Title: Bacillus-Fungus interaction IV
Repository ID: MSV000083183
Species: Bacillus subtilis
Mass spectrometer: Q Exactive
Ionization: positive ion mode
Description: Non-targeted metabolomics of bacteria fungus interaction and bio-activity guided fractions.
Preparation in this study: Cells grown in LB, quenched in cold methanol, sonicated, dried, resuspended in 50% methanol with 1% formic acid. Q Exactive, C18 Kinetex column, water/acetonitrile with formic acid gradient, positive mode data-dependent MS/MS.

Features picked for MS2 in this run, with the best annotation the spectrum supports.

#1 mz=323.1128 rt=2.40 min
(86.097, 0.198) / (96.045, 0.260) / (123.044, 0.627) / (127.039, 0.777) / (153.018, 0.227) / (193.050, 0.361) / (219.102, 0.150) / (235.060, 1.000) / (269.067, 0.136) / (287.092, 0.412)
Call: Level 4: C16H19O7+.
Peaks: 123.044: C7H7O2+ | 127.039: C6H7O3+ | 153.018: C7H5O4+ | 193.050: C10H9O4+ | 219.102: C13H15O3+ | 235.060: C12H11O5+ | 269.067: C12H13O7+ | 287.092: C16H15O5+

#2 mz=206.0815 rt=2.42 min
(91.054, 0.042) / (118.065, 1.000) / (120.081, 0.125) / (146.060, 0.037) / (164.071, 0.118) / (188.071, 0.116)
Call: The ion is C11H12NO3+.
Peaks: 91.054: C7H7+ | 118.065: C8H8N+ | 120.081: C8H10N+ | 164.071: C9H10NO2+ | 188.071: C11H10NO2+

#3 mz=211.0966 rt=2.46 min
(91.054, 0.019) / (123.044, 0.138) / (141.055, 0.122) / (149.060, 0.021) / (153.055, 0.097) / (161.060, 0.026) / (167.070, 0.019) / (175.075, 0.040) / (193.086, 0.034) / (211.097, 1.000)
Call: Level 4: C11H14O4 | [M+H]+.
Peaks: 91.054: C7H7+ | 123.044: C7H7O2+ | 141.055: C7H9O3+ | 149.060: C9H9O2+ | 153.055: C8H9O3+ | 161.060: C10H9O2+ | 167.070: C9H11O3+ | 175.075: C11H11O2+ | 193.086: C11H13O3+ | 211.097: precursor

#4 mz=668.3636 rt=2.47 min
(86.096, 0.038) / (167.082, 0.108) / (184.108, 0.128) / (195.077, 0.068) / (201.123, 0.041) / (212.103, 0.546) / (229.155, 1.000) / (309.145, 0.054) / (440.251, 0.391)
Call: C30H50N7O10+; most likely C30H49N7O10 as [M+H]+. No structure assigned. Likely class: Peptidomimetics.
Peaks: 167.082: C8H11N2O2+ | 184.108: C8H14N3O2+ | 195.077: C9H11N2O3+ | 201.123: C9H17N2O3+ | 212.103: C9H14N3O3+ | 229.155: C11H21N2O3+

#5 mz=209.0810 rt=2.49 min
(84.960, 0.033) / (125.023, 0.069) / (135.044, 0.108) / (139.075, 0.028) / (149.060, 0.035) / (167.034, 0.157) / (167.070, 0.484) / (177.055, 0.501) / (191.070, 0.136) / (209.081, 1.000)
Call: The ion is C11H13O4+.
Peaks: 125.023: C6H5O3+ | 135.044: C8H7O2+ | 139.075: C8H11O2+ | 149.060: C9H9O2+ | 167.034: C8H7O4+ | 167.070: C9H11O3+ | 177.055: C10H9O3+ | 191.070: C11H11O3+ | 209.081: precursor

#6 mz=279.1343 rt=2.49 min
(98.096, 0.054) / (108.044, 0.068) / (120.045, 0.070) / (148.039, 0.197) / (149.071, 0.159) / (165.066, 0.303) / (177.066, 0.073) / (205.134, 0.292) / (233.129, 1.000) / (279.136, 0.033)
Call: The ion is C14H19N2O4+. Likely class: Carboxylic acids and derivatives.
Peaks: 98.096: C6H12N+ | 108.044: C6H6NO+ | 120.045: C7H6NO+ | 148.039: C8H6NO2+ | 149.071: C8H9N2O+ | 165.066: C8H9N2O2+ | 177.066: C9H9N2O2+ | 205.134: C12H17N2O+ | 233.129: C13H17N2O2+ | 279.136: precursor

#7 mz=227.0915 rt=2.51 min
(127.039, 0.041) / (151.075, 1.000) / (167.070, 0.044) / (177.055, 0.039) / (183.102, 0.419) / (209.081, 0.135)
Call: C11H15O5+; most likely C11H14O5 as [M+H]+. No structure assigned.
Chance of each structure for C11H14O5 [M+H]+: COC1=CC(=O)OC2(C)OCC(C)C(O)=C12 0.18 | Sarracenin, COC(=O)C1=COC2OC3CC1C2C(C)O3 0.11 | COC(=O)C1=COC2OC3OC(C)CC2C13 0.06 | COC(=O)C1=COC(C)C2COC(=O)CC12 0.03 | other 0.62
Peaks: 127.039: C6H7O3+ | 151.075: C9H11O2+ | 167.070: C9H11O3+ | 183.102: C10H15O3+ | 209.081: C11H13O4+

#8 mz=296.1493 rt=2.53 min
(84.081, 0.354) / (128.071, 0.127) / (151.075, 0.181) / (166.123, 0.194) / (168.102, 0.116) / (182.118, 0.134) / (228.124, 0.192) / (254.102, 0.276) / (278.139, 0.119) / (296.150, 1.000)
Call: The ion is C15H22NO5+.
Peaks: 84.081: C5H10N+ | 128.071: C6H10NO2+ | 151.075: C9H11O2+ | 166.123: C10H16NO+ | 168.102: C9H14NO2+ | 182.118: C10H16NO2+ | 228.124: C11H18NO4+ | 254.102: C12H16NO5+ | 278.139: C15H20NO4+ | 296.150: precursor
